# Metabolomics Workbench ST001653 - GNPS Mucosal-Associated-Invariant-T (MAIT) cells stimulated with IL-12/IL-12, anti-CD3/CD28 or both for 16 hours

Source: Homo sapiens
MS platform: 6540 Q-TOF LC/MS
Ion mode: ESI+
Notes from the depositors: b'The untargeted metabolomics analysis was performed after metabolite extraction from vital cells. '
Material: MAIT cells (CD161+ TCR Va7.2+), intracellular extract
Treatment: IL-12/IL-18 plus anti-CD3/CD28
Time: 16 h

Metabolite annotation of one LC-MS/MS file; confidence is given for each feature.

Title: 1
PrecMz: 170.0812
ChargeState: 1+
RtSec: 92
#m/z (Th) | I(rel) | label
80.047 | 4 | 
96.080 | 4 | C6H10N+ (loss of C2H2O3)
97.083 | 4 | 
106.066 | 10 | C7H8N+ (loss of CH2O2 + H2O)
123.067 | 8 | 
124.076 | 11 | C7H10NO+ (loss of CH2O2)
134.060 | 100 | C8H8NO+ (loss of 2 H2O)
135.064 | 7 | 
152.071 | 44 | C8H10NO2+ (loss of H2O)
153.074 | 5 | 
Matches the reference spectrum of pyridoxine. Formula C8H11NO3, ion [M+H]+, structure Cc1ncc(CO)c(CO)c1O. Regioisomers cannot be ruled out by MS2. Class: Organoheterocyclic compounds / Pyridines and derivatives.

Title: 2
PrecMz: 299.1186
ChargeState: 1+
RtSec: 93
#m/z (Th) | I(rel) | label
138.027 | 68 | C3H5N3NaO2+
139.028 | 11 | 
155.051 | 28 | 
167.054 | 100 | C4H8N4NaO2+
168.055 | 30 | 
202.084 | 11 | 
210.060 | 45 | C5H9N5NaO3+ (loss of C2H7N3O)
211.057 | 10 | C6H7N6O3+ (loss of CH9N2NaO)
239.086 | 95 | C6H12N6NaO3+ (loss of CH4N2O)
299.118 | 37 | precursor
C7H16N8NaO4+; most likely C7H16N8O4 as [M+Na]+. No structure assigned. (p = 0.93).
Structure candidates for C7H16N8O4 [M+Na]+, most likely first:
- Trimethylenetetraurea, NC(=O)NCNC(=O)NCNC(=O)NCNC(N)=O: 49%
- none of these: 51%

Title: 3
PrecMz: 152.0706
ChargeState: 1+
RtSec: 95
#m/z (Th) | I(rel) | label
63.007 | 10 | 
77.038 | 9 | C6H5+ (loss of C2H5NO2)
79.055 | 10 | 
80.049 | 22 | C5H6N+ (loss of C3H4O2)
84.965 | 9 | 
95.074 | 11 | 
109.050 | 13 | 
134.059 | 100 | C8H8NO+ (loss of H2O)
150.054 | 17 | 
152.070 | 23 | precursor
C8H10NO2+; most likely C8H9NO2 as [M+H]+. No structure assigned. (p = 0.96)

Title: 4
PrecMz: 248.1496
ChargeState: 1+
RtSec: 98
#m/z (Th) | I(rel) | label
60.080 | 21 | C3H10N+
69.034 | 2 | 
85.029 | 100 | C4H5O2+
85.068 | 5 | 
87.044 | 11 | 
103.039 | 11 | C4H7O3+
144.101 | 4 | C7H14NO2+
189.076 | 6 | C8H13O5+ (loss of C3H9N)
248.148 | 8 | precursor
CAR 4:0;O, C11H21NO5, [M+H]+ (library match). Belongs to acylcarnitine.

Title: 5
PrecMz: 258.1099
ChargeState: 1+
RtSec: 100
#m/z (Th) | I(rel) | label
60.081 | 11 | C3H10N+
80.947 | 15 | 
82.945 | 17 | 
86.096 | 17 | C5H12N+
87.101 | 6 | 
104.107 | 100 | C5H14NO+
105.110 | 14 | 
112.959 | 20 | 
166.062 | 11 | C5H13NO3P+ (loss of C3H8O3)
184.073 | 7 | C5H15NO4P+ (loss of C3H6O2)
Ion formula C8H21NO6P+; adduct and structure open. (p = 1.00)

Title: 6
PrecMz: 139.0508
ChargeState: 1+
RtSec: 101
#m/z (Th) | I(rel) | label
66.033 | 26 | C4H4N+ (loss of C2H3NO2)
68.997 | 15 | C3HO2+ (loss of C3H6N2)
80.948 | 60 | 
81.005 | 6 | 
82.944 | 33 | 
93.043 | 20 | 
96.053 | 6 | 
121.040 | 100 | C6H5N2O+ (loss of H2O)
121.087 | 4 | 
122.042 | 15 | 
C6H7N2O2+; most likely C6H6N2O2 as [M+H]+. No structure assigned. (p = 0.97).
Structure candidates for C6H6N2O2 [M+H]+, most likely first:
- Urocanic acid, O=C(O)C=Cc1cnc[nH]1: 42%
- 2-(1H-pyrimidin-6-ylidene)acetic acid, O=C(O)C=C1C=CN=CN1: 10%
- N=C1N=CC=CC1C(=O)O (in silico): 5%
- none of these: 43%

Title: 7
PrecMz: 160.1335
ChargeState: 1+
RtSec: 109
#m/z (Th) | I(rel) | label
85.028 | 21 | C4H5O2+ (loss of C4H13N)
101.059 | 100 | C5H9O2+ (loss of C3H9N)
101.102 | 5 | 
101.116 | 6 | 
101.132 | 2 | 
146.032 | 61 | 
146.079 | 2 | 
152.886 | 16 | 
157.917 | 12 | 
Ion formula C8H18NO2+; adduct and structure open. (p = 1.00)

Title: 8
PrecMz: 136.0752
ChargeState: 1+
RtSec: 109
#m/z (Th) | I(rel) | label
66.041 | 6 | 
91.053 | 100 | C7H7+ (loss of CH3NO)
94.900 | 18 | 
94.927 | 2 | 
117.058 | 37 | C8H7N+•
119.050 | 18 | 
Ion formula C8H10NO+; adduct and structure open. Possibly formed in the source. (p = 1.00)

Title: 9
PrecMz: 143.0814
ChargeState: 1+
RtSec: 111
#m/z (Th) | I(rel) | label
70.028 | 27 | C3H4NO+ (loss of C3H7NO)
72.985 | 18 | 
80.049 | 30 | C5H6N+ (loss of CH5NO2)
82.028 | 21 | C4H4NO+ (loss of C2H7NO)
82.065 | 26 | C5H8N+ (loss of CH3NO2)
83.068 | 21 | 
84.044 | 100 | C4H6NO+ (loss of C2H5NO)
108.045 | 23 | 
126.053 | 19 | 
143.078 | 12 | 
C6H11N2O2+; most likely C6H10N2O2 as [M+H]+. No structure assigned. (p = 0.92)

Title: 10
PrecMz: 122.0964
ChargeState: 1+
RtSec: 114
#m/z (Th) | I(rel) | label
65.039 | 15 | C5H5+ (loss of C3H7N)
67.028 | 3 | 
77.037 | 11 | 
78.035 | 15 | C5H4N+ (loss of C3H8)
80.050 | 50 | C5H6N+ (loss of C3H6)
80.075 | 5 | 
81.937 | 18 | 
82.028 | 6 | 
108.045 | 15 | 
122.096 | 100 | precursor
C8H12N+; most likely C8H11N as [M+H]+. No structure assigned. (p = 0.94)

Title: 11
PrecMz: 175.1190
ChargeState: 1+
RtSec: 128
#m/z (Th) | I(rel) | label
70.065 | 100 | C4H8N+
72.081 | 13 | C4H10N+
84.959 | 17 | 
92.900 | 48 | 
98.060 | 16 | C5H8NO+ (loss of CH7N3O)
114.057 | 28 | 
122.096 | 17 | 
130.099 | 10 | 
132.068 | 14 | 
133.928 | 10 | 
C6H15N4O2+; most likely C6H14N4O2 as [M+H]+. No structure assigned. Class: Carboxylic acids and derivatives. (p = 0.93).
Structure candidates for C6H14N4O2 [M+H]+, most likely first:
- Arginine, NC(N)=NCCCC(N)C(=O)O: 43%
- none of these: 57%

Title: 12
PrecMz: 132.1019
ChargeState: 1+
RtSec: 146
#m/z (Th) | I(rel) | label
69.072 | 9 | 
73.028 | 11 | C3H5O2+ (loss of C3H9N)
73.065 | 6 | C4H9O+ (loss of C2H5NO)
86.096 | 100 | C5H12N+ (loss of CH2O2)
88.981 | 10 | 
90.903 | 32 | 
91.904 | 4 | 
92.898 | 3 | 
102.953 | 7 | 
C6H14NO2+; most likely C6H13NO2 as [M+H]+. No structure assigned. Class: Carboxylic acids and derivatives. (p = 0.93).
Structure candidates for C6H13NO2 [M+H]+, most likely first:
- Leucine, CC(C)CC(N)C(=O)O: 16%
- Norleucine, CCCCC(N)C(=O)O: 5%
- none of these: 79%

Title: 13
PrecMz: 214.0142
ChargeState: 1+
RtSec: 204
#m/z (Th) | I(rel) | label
70.065 | 100 | C4H8N+
72.080 | 49 | C4H10N+
72.936 | 50 | 
77.015 | 47 | C3H6Cl+
83.049 | 95 | 
84.961 | 95 | CH3Cl2+
96.961 | 65 | C2H3Cl2+
101.939 | 80 | 
117.071 | 58 | 
130.978 | 96 | 
Ion formula C5H10Cl2N3O2+; adduct and structure open. (p = 0.94).
Structure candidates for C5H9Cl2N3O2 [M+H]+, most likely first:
- Carmustine, O=NN(CCCl)C(=O)NCCCl: 16%
- none of these: 84%

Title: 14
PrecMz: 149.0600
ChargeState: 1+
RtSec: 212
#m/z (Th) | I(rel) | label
66.019 | 64 | 
68.981 | 16 | 
77.039 | 70 | C6H5+ (loss of C3H4O2)
79.053 | 100 | C6H7+ (loss of C3H2O2)
82.041 | 12 | 
93.013 | 14 | 
103.054 | 80 | C8H7+ (loss of CH2O2)
104.056 | 13 | 
107.048 | 16 | C7H7O+ (loss of C2H2O)
108.972 | 12 | 
C9H9O2+; most likely C9H8O2 as [M+H]+. No structure assigned. (p = 0.94).
Structure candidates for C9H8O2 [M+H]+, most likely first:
- Cinnamic acid, O=C(O)C=Cc1ccccc1: 18%
- 3-Isochromanone, O=C1Cc2ccccc2CO1: 4%
- none of these: 78%

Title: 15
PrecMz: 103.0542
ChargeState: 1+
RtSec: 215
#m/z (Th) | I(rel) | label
60.984 | 8 | 
62.982 | 21 | 
77.039 | 100 | C6H5+ (loss of C2H2)
77.077 | 7 | 
78.041 | 14 | 
103.056 | 11 | 
Ion formula C8H7+; adduct and structure open. (p = 0.98)

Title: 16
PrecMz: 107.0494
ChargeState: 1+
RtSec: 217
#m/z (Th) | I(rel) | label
65.039 | 19 | C5H5+ (loss of C2H2O)
65.060 | 3 | 
66.042 | 16 | 
67.935 | 7 | 
68.982 | 11 | 
75.002 | 14 | 
77.039 | 100 | C6H5+ (loss of CH2O)
78.042 | 18 | 
79.054 | 27 | C6H7+ (loss of CO)
83.047 | 4 | 
Ion formula C7H7O+; adduct and structure open. (p = 1.00)

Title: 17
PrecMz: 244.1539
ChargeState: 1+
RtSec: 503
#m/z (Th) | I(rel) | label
60.081 | 7 | C3H10N+
69.068 | 4 | 
83.049 | 18 | C5H7O+
85.028 | 100 | C4H5O2+
86.096 | 11 | C5H12N+
88.077 | 6 | 
97.064 | 4 | C6H9O+
146.053 | 5 | 
181.052 | 6 | 
185.076 | 11 | 
Ion formula C12H22NO4+; adduct and structure open. Class: Fatty Acyls. (p = 1.00)

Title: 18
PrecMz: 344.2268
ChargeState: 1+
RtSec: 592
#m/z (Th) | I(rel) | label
82.071 | 10 | 
89.060 | 100 | C4H9O2+ (piece *CCOCCO)
90.063 | 9 | 
102.092 | 13 | 
123.117 | 25 | C9H15+
133.086 | 34 | C6H13O3+ (piece *CCOCCOCCO)
150.126 | 9 | 
177.112 | 14 | C8H17O4+ (piece *CCOCCOCCOCCO)
202.109 | 16 | 
327.196 | 11 | 
heptaethylene glycol, OCCOCCOCCOCCOCCOCCOCCO; C14H30O8, [M+NH4]+. No standard was run. Class: Organooxygen compounds. (p = 1.00).
Structure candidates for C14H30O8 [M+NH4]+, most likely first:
- heptaethylene glycol, OCCOCCOCCOCCOCCOCCOCCO: 100%
- none of these: 0%

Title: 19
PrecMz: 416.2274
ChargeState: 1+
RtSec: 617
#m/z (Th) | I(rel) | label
84.081 | 12 | C5H10N+
85.064 | 6 | C5H9O+
99.043 | 7 | C5H7O2+
123.117 | 54 | C9H15+
159.065 | 10 | C7H11O4+
202.107 | 8 | C9H16NO4+
216.122 | 100 | C10H18NO4+
217.127 | 8 | 
242.138 | 13 | C12H20NO4+
416.227 | 21 | precursor
C20H34NO8+; most likely C20H33NO8 as [M+H]+. No structure assigned. (p = 0.94).
Structure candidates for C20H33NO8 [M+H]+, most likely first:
- COC(=O)CCC(=O)OCCN1C(C)(C)CC(OC(=O)CCC(=O)O)CC1(C)C (in silico): 17%
- none of these: 83%

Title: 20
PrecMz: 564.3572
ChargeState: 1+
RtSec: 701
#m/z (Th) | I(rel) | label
89.060 | 100 | C4H9O2+
90.062 | 39 | 
133.085 | 97 | C6H13O3+
175.094 | 21 | 
177.111 | 44 | C8H17O4+
202.108 | 24 | C9H16NO4+
206.143 | 34 | 
309.189 | 20 | C14H29O7+
547.323 | 27 | 
548.331 | 45 | C23H50NO13+ (loss of CH4)
Ion formula C24H54NO13+; adduct and structure open. Class: Organooxygen compounds. (p = 0.94)

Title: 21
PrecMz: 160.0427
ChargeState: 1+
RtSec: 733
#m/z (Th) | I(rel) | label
74.931 | 9 | 
77.039 | 31 | C6H5+ (loss of H5NO2S)
80.922 | 23 | 
87.027 | 68 | C4H7S+ (loss of C2H3NO2)
87.067 | 3 | 
97.961 | 14 | 
99.043 | 20 | C5H7O2+ (loss of CH3NS)
114.038 | 100 | C5H8NS+ (loss of CH2O2)
114.092 | 3 | 
132.080 | 31 | 
C6H10NO2S+; most likely C6H9NO2S as [M+H]+. No structure assigned. (p = 0.91)

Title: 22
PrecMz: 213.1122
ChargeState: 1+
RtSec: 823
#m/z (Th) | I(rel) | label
91.052 | 21 | 
95.084 | 34 | 
107.085 | 100 | C8H11+
108.055 | 22 | 
108.091 | 25 | 
109.065 | 20 | C7H9O+
109.102 | 41 | C8H13+
121.100 | 25 | 
127.958 | 20 | 
149.096 | 40 | C10H13O+ (loss of CH2O2 + H2O)
Ion formula C11H17O4+; adduct and structure open. (p = 0.98)

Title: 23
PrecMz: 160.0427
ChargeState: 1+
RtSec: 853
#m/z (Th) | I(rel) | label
62.007 | 22 | CH4NS+ (loss of C5H6O2)
67.051 | 11 | 
70.064 | 60 | C4H8N+ (loss of C2H2O2S)
87.026 | 100 | C4H7S+ (loss of C2H3NO2)
87.961 | 30 | 
88.028 | 17 | 
100.992 | 25 | 
114.038 | 59 | C5H8NS+ (loss of CH2O2)
114.106 | 9 | 
115.042 | 13 | 
Ion formula C6H10NO2S+; adduct and structure open. (p = 0.99)

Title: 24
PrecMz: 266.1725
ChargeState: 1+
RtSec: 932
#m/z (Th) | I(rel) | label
83.088 | 20 | 
84.042 | 17 | C2H7NNaO+
99.960 | 14 | 
132.054 | 2 | 
134.041 | 11 | 
140.143 | 8 | C9H18N+
199.131 | 6 | C9H20NaO3+ (loss of C4H5N)
210.186 | 33 | 
261.854 | 2 | 
266.172 | 100 | precursor
Ion formula C13H25NNaO3+; adduct and structure open. Another ion of the same compound would help confirm this. (p = 0.97)

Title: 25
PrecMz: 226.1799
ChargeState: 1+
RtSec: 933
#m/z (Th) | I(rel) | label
69.070 | 83 | C5H9+
79.054 | 53 | C6H7+
81.070 | 47 | C6H9+
83.085 | 100 | C6H11+
90.976 | 40 | 
95.087 | 34 | 
97.102 | 35 | C7H13+
107.085 | 45 | C8H11+
109.101 | 32 | C8H13+
180.173 | 33 | 
Ion formula C13H24NO2+; adduct and structure open. (p = 1.00)

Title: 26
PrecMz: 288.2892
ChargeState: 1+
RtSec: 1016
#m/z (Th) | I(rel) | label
70.065 | 37 | C4H8N+
71.085 | 26 | C5H11+
90.055 | 11 | C3H8NO2+
90.976 | 19 | 
106.086 | 61 | C4H12NO2+
107.090 | 22 | 
135.079 | 12 | 
175.017 | 15 | 
186.895 | 11 | 
288.290 | 100 | precursor
Ion formula C17H38NO2+; adduct and structure open. (p = 0.95).
Structure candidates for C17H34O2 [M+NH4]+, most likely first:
- Methyl hexadecanoate, CCCCCCCCCCCCCCCC(=O)OC: 27%
- FA 17:0, CCCCCCCCCCCCCCCCC(=O)O: 9%
- Isopropyl myristate, CCCCCCCCCCCCCC(=O)OC(C)C: 7%
- none of these: 57%

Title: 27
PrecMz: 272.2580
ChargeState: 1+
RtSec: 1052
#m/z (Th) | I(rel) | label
71.085 | 26 | C5H11+
85.101 | 9 | C6H13+
88.075 | 5 | 
91.054 | 4 | C7H7+
102.055 | 3 | 
104.070 | 78 | C4H10NO2+
104.113 | 3 | 
105.074 | 4 | 
123.116 | 5 | C9H15+
272.257 | 100 | precursor
Ion formula C16H34NO2+; adduct and structure open. (p = 1.00).
Structure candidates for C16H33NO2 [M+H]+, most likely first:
- 2-(Dodecyldimethylammonio)acetate, CCCCCCCCCCCC[N+](C)(C)CC(=O)[O-]: 30%
- none of these: 70%

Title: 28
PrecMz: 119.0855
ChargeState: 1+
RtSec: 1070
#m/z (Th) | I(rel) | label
65.039 | 34 | C5H5+ (loss of C4H6)
76.926 | 34 | 
77.038 | 100 | C6H5+ (loss of C3H6)
78.034 | 36 | 
79.055 | 75 | C6H7+ (loss of C3H4)
80.941 | 38 | 
81.069 | 37 | C6H9+ (loss of C3H2)
91.054 | 95 | C7H7+ (loss of C2H4)
106.065 | 61 | 
119.085 | 36 | precursor
Ion formula C9H11+; adduct and structure open. (p = 0.96)

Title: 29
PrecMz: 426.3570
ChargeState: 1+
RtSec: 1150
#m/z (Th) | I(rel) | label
85.029 | 100 | C4H5O2+
95.085 | 10 | C7H11+
110.103 | 12 | 
123.076 | 17 | 
165.161 | 12 | 
237.178 | 10 | 
309.279 | 41 | C20H37O2+
371.136 | 13 | 
404.220 | 14 | 
426.358 | 31 | precursor
Ion formula C25H48NO4+; adduct and structure open. Class: Fatty Acyls. (p = 0.99)

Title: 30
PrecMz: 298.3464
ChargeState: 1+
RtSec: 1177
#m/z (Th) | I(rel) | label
71.084 | 7 | 
74.096 | 59 | C4H12N+
89.060 | 8 | 
90.975 | 6 | 
119.086 | 10 | 
129.053 | 6 | 
171.002 | 5 | 
206.140 | 5 | 
240.265 | 8 | 
298.346 | 100 | precursor
Ion formula C20H44N+; adduct and structure open. Class: Organonitrogen compounds. (p = 0.99)

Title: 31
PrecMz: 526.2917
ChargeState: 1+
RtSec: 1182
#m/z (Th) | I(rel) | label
67.055 | 9 | C5H7+
81.069 | 5 | 
85.100 | 6 | 
89.059 | 20 | 
91.074 | 7 | 
93.069 | 14 | C7H9+
95.086 | 12 | C7H11+
385.272 | 100 | C25H37O3+
386.277 | 17 | 
511.380 | 8 | 
lysophosphatidylethanolamine; LPE 22:6; C27H44NO7P; [M+H]+. Double-bond position and branching are not determined.

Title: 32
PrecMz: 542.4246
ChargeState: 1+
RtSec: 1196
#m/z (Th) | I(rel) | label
71.086 | 23 | C5H11+
85.101 | 32 | C6H13+
89.060 | 100 | C4H9O2+
104.107 | 37 | 
133.085 | 63 | 
177.112 | 42 | C8H17O4+
184.073 | 15 | C9H12O4+•
525.397 | 35 | C27H57O9+ (loss of NH3)
526.398 | 20 | 
542.417 | 21 | 
Ion formula C27H60NO9+; adduct and structure open. Class: Organooxygen compounds. (p = 1.00)

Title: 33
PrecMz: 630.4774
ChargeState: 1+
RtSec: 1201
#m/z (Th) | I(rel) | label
71.086 | 41 | C5H11+
85.101 | 56 | C6H13+
89.060 | 84 | C4H9O2+
97.102 | 23 | C7H13+
133.086 | 56 | C6H13O3+
177.112 | 51 | C8H17O4+
287.260 | 23 | C20H33N+•
459.282 | 21 | C20H43O11+
613.451 | 66 | C31H65O11+ (loss of NH3)
630.477 | 100 | precursor
Ion formula C31H68NO11+; adduct and structure open. Class: Organooxygen compounds. (p = 0.97)

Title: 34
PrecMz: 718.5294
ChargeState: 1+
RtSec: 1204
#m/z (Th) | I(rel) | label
85.101 | 23 | C6H13+
89.059 | 100 | C4H9O2+
131.071 | 13 | C6H11O3+
133.086 | 73 | C6H13O3+
177.111 | 32 | 
243.231 | 17 | C15H31O2+
287.256 | 12 | 
701.502 | 55 | C35H73O13+ (loss of NH3)
702.502 | 27 | 
718.530 | 86 | precursor
Ion formula C35H76NO13+; adduct and structure open. Class: Organooxygen compounds. (p = 0.97)

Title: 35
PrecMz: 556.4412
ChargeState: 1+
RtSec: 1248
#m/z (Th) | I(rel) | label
71.086 | 36 | C5H11+
89.060 | 100 | C4H9O2+
133.085 | 79 | 
169.195 | 13 | C12H25+
177.111 | 40 | C8H17O4+
178.113 | 11 | 
257.246 | 19 | C16H33O2+
371.227 | 16 | C16H35O9+
527.369 | 11 | 
539.413 | 26 | C28H59O9+ (loss of NH3)
C28H62NO9+; most likely C28H58O9 as [M+NH4]+. No structure assigned. Class: Organooxygen compounds. (p = 1.00).
Structure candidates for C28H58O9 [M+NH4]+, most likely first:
- Octaethylene glycol monododecyl ether, CCCCCCCCCCCCOCCOCCOCCOCCOCCOCCOCCOCCO: 49%
- CCCCCCCOCCOCCOCCOCCOCCOCCOCCOCCOCCCCC: 6%
- none of these: 45%

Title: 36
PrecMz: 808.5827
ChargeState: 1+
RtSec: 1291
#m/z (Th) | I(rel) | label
86.095 | 21 | 
184.073 | 100 | C5H15NO4P+
226.951 | 8 | 
279.153 | 6 | 
282.111 | 6 | 
313.270 | 7 | 
340.113 | 6 | 
415.247 | 6 | 
742.566 | 6 | 
808.583 | 77 | precursor
phosphatidylcholine; PC 38:5; C46H82NO8P; [M+H]+.

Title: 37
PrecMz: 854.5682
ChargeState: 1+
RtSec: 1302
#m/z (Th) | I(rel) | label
184.074 | 100 | C5H15NO4P+
185.077 | 22 | 
251.126 | 6 | 
259.174 | 6 | 
312.894 | 6 | 
448.924 | 8 | 
693.562 | 6 | 
788.507 | 9 | 
836.335 | 9 | 
854.571 | 59 | precursor
Fragments are those of a phosphatidylcholine. Mass fits PC 42:10, C50H80NO8P, as [M+H]+. Sum composition; the individual chains are not resolved.

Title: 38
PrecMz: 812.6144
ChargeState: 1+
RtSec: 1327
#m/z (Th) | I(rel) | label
79.055 | 13 | C6H7+
184.073 | 88 | C5H15NO4P+
235.167 | 6 | 
569.384 | 4 | 
629.556 | 4 | 
671.498 | 7 | C38H72O7P+
672.514 | 6 | 
673.510 | 9 | 
725.358 | 4 | 
812.614 | 100 | precursor
Level 3: PC 38:3 | C46H86NO8P | [M+H]+.
